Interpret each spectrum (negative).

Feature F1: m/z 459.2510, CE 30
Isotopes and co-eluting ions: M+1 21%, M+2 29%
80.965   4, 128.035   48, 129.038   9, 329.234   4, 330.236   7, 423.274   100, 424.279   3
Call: Ion formula C24H40ClO6-; adduct and structure open. This ion alone may not settle the call. Elutes at 4.2 min.
Assigned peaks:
  423.274 C24H39O6- (loss of HCl)

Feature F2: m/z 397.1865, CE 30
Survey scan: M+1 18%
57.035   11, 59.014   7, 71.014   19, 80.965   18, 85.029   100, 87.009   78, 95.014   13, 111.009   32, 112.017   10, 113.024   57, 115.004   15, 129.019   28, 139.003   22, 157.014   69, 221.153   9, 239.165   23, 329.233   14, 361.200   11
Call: Ion formula C20H29O8-; adduct and structure open. Elutes at 4.4 min.
Assigned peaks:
  239.165 C14H23O3-
  157.014 C6H5O5-
  129.019 C5H5O4-
  115.004 C4H3O4-
  113.024 C5H5O3-
  111.009 C5H3O3-
  95.014 C5H3O2-
  87.009 C3H3O3-
  85.029 C4H5O2-
  71.014 C3H3O2-
  59.014 C2H3O2-
  57.035 C3H5O-

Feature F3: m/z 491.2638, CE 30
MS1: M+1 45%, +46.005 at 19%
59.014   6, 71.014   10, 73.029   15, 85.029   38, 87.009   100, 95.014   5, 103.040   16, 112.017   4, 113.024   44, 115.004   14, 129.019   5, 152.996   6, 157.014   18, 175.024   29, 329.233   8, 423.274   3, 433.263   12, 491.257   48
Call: Formula C27H40O8 ([M-H]-), rings plus double bonds: 8. No structure assigned. Elutes at 4.3 min.
Assigned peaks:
  329.233 C18H33O5-
  175.024 C6H7O6-
  157.014 C6H5O5-
  129.019 C5H5O4-
  115.004 C4H3O4-
  113.024 C5H5O3-
  103.040 C4H7O3-
  95.014 C5H3O2-
  87.009 C3H3O3-
  85.029 C4H5O2-
  73.029 C3H5O2-
  71.014 C3H3O2-
  59.014 C2H3O2-

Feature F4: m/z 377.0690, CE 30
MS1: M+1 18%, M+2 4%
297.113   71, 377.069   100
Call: Ion C18H17O7S-, likely [M-H]- of C18H18O7S; structure open. Elutes at 4.2 min.
Assigned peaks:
  377.069 C18H17O7S- (precursor)
  297.113 C18H17O4- (loss of SO3)

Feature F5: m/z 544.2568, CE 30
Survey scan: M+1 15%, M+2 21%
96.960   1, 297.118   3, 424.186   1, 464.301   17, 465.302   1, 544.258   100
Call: Ion C26H42NO9S-, likely [M-H]- of C26H43NO9S; structure open. Likely class: Steroids and steroid derivatives. Elutes at 4.2 min.
Assigned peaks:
  544.258 C26H42NO9S- (precursor)
  464.301 C26H42NO6- (loss of SO3)
  297.118 C11H21O9-
  96.960 HO4S-

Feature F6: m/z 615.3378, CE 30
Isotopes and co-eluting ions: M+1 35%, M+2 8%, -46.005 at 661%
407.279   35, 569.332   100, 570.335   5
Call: Ion formula C31H51O12-; adduct and structure open. Likely class: Steroids and steroid derivatives. Elutes at 4.2 min.
Assigned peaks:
  569.332 C30H49O10- (loss of CH2O2)
  407.279 C24H39O5-

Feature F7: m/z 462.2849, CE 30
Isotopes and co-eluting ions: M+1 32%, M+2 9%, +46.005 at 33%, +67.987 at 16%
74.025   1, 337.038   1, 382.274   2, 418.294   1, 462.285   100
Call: Ion C26H40NO6-, likely [M-H]- of C26H41NO6; structure open. Likely class: Steroids and steroid derivatives. Elutes at 4.3 min.
Assigned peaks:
  462.285 C26H40NO6- (precursor)
  382.274 C25H36NO2- (loss of CH4O4)
  74.025 C2H4NO2-
Ranked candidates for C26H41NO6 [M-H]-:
  11% CC(CCC(=O)NCC(=O)O)C1CCC2C3C(O)CC4CC(=O)CCC4(C)C3CC(O)C12C (in silico)
  89% none of these

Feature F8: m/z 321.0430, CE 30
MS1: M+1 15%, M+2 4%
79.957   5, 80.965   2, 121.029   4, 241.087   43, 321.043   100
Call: Ion C15H13O6S-, likely [M-H]- of C15H14O6S; structure open. Elutes at 4.1 min.
Assigned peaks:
  321.043 C15H13O6S- (precursor)
  241.087 C15H13O3- (loss of SO3)
  121.029 C7H5O2-
  80.965 HO3S-
Ranked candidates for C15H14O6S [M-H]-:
  44% O=S(=O)(O)Oc1ccc(C2COc3cc(O)ccc3C2)cc1
  3% O=S(=O)(O)Oc1ccc2c(c1)OCC(c1ccc(O)cc1)C2 (in silico)
  53% none of these

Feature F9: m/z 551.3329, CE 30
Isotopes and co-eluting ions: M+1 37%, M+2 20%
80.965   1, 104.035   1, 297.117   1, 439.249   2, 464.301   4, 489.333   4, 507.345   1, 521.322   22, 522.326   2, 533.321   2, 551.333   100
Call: Ion C29H47N2O8-, likely [M-H]- of C29H48N2O8; structure open. Likely class: Steroids and steroid derivatives. Elutes at 4.3 min.
Assigned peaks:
  551.333 C29H47N2O8- (precursor)
  533.321 C29H45N2O7- (loss of H2O)
  521.322 C28H45N2O7- (loss of CH2O)
  489.333 C28H45N2O5- (loss of CH2O3)
  464.301 C26H42NO6- (loss of C3H5NO2)
  439.249 C27H35O5-
  104.035 C3H6NO3-

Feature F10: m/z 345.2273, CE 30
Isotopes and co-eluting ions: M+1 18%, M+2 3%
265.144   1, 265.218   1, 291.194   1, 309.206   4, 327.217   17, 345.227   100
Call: Ion C18H33O6-, likely [M-H]- of C18H34O6; structure open. Likely class: Fatty Acyls. Elutes at 4.4 min.
Assigned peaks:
  345.227 C18H33O6- (precursor)
  327.217 C18H31O5- (loss of H2O)
  309.206 C18H29O4- (loss of 2 H2O)
  265.218 C17H29O2- (loss of CH4O4)
  265.144 C15H21O4- (loss of C3H12O2)
Ranked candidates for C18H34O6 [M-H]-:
  23% Phloionic acid, O=C(O)CCCCCCCC(O)C(O)CCCCCCCC(=O)O
  5% O=C(O)CCCCCCCCC(O)C(O)CCCCCCC(=O)O (in silico)
  4% 13-(2,3-dihydroxycyclopentyl)-6,7-dihydroxytridecanoic acid, O=C(O)CCCCC(O)C(O)CCCCCCC1CCC(O)C1O
  3% O=C(O)CCCCCCCCCC(O)C(O)CCCCCC(=O)O (in silico)
  65% none of these

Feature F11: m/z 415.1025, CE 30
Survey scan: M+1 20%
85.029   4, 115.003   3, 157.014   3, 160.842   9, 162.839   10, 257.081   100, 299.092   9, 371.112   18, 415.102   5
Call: Ion C21H19O9-, likely [M-H]- of C21H20O9; structure open. Elutes at 4.2 min.
Assigned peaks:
  415.102 C21H19O9- (precursor)
  371.112 C20H19O7- (loss of CO2)
  299.092 C17H15O5-
  257.081 C15H13O4-
  85.029 C4H5O2-

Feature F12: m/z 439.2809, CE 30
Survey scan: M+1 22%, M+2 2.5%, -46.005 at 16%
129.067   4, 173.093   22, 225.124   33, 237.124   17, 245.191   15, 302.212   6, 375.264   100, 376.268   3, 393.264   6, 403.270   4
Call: Formula only (level 4): ion C23H39N2O6-; adduct uncertain. Elutes at 4.4 min.
Assigned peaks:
  375.264 C22H35N2O3- (loss of CH2O2 + H2O)
  302.212 C19H28NO2-
  245.191 C17H25O-
  237.124 C12H17N2O3-
  225.124 C11H17N2O3-
  173.093 C7H13N2O3-
  129.067 C5H9N2O2-

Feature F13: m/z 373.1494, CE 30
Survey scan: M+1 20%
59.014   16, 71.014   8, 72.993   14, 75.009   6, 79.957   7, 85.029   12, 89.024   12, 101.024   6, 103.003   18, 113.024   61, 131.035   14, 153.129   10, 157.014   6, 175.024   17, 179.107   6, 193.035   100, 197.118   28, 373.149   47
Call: Ion C17H25O9-, likely [M-H]- of C17H26O9; structure open. Elutes at 4.2 min.
Assigned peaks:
  373.149 C17H25O9- (precursor)
  197.118 C11H17O3-
  193.035 C6H9O7-
  179.107 C11H15O2-
  175.024 C6H7O6-
  157.014 C6H5O5-
  153.129 C10H17O-
  131.035 C5H7O4-
  113.024 C5H5O3-
  103.003 C3H3O4-
  101.024 C4H5O3-
  89.024 C3H5O3-
  85.029 C4H5O2-
  75.009 C2H3O3-
  72.993 C2HO3-
  71.014 C3H3O2-
  59.014 C2H3O2-

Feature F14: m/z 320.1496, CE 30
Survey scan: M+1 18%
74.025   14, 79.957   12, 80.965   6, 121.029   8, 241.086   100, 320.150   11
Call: C17H22NO5- fits the precursor and fragments; [M-H]- of C17H23NO5. Structure not assigned. Elutes at 4.2 min.
Assigned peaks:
  320.150 C17H22NO5- (precursor)
  241.086 C15H13O3- (loss of C2H9NO2)
  121.029 C7H5O2-
  74.025 C2H4NO2-

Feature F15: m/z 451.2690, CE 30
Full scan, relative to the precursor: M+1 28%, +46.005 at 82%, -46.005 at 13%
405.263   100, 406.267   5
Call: Ion formula C25H39O7-; adduct and structure open. Likely class: Steroids and steroid derivatives. Elutes at 4.3 min.
Assigned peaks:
  405.263 C24H37O5- (loss of CH2O2)

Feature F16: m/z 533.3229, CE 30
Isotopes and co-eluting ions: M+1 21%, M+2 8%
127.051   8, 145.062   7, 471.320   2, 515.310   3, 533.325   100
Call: Ion C29H45N2O7-, likely [M-H]- of C29H46N2O7; structure open. Likely class: Steroids and steroid derivatives. Elutes at 4.1 min.
Assigned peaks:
  533.325 C29H45N2O7- (precursor)
  515.310 C29H43N2O6- (loss of H2O)
  145.062 C5H9N2O3-
  127.051 C5H7N2O2-

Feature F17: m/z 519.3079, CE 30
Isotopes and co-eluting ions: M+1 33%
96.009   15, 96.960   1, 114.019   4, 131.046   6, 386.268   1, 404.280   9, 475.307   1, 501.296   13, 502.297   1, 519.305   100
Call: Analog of Asn-UDCA (CC(CCC(=O)NC(CC(N)=O)C(=O)O)C1CCC2C3C(O)CC4CC(O)CCC4(C)C3CCC12C); mass difference +13.9793, +O -H2. (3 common, 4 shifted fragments) Likely C28H44N2O7, observed as [M-H]-. The link is tentative. Elutes at 4.1 min.
Assigned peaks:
  519.305 C28H43N2O7- (precursor)
  501.296 C28H41N2O6- (loss of H2O)
  404.280 C24H38NO4-
  386.268 C24H36NO3-
  131.046 C4H7N2O3-
  114.019 C4H4NO3-
  96.009 C4H2NO2-

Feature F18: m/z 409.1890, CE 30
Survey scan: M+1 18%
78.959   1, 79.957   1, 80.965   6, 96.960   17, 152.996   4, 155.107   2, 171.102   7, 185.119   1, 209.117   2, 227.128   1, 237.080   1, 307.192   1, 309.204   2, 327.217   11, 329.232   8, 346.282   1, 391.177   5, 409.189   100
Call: Ion C18H33O8S-, likely [M-H]- of C18H34O8S; structure open. Likely class: Fatty Acyls. Elutes at 4.3 min.
Assigned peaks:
  409.189 C18H33O8S- (precursor)
  329.232 C18H33O5- (loss of SO3)
  327.217 C18H31O5- (loss of H2O3S)
  307.192 C18H27O4-
  237.080 C9H17O5S-
  227.128 C12H19O4-
  209.117 C12H17O3-
  171.102 C9H15O3-
  155.107 C9H15O2-
  96.960 HO4S-
  80.965 HO3S-

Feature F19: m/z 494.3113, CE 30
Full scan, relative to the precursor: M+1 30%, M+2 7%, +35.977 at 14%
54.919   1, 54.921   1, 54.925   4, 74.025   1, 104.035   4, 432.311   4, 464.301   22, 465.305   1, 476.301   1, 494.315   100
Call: C27H45NO7, [M-H]-: Ser-CA or an isomer (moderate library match). CC(CCC(=O)NC(CO)C(=O)O)C1CCC2C3C(O)CC4CC(O)CCC4(C)C3CC(O)C12C. Class: Lipids and lipid-like molecules / Steroids and steroid derivatives. Elutes at 4.4 min.
Assigned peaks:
  494.315 C27H44NO7- (precursor)
  476.301 C27H42NO6- (loss of H2O)
  464.301 C26H42NO6- (loss of CH2O)
  432.311 C26H42NO4- (loss of CH2O3)
  104.035 C3H6NO3-
  74.025 C2H4NO2-

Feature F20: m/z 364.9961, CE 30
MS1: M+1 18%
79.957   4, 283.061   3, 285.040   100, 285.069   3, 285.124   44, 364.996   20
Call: Ion C15H9O9S-, likely [M-H]- of C15H10O9S; structure open. Elutes at 4.1 min.
Assigned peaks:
  364.996 C15H9O9S- (precursor)
  285.040 C15H9O6- (loss of SO3)
Ranked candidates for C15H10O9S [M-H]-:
  13% Luteolin 7-sulfate, O=c1cc(-c2ccc(O)c(O)c2)oc2cc(OS(=O)(=O)O)cc(O)c12
  87% none of these

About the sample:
Organism: Mus musculus
Instrument: Thermo Orbitrap Exploris 120
Sample: time: 8 weeks; treatment: saline control (gavage); dose: 0 mg/kg; extract: 80% methanol-water; strain: C57BL/6J; material: ileal contents
Study: High fluoride exposure disrupts the intestinal microbiota and induces intestinal barrier damage
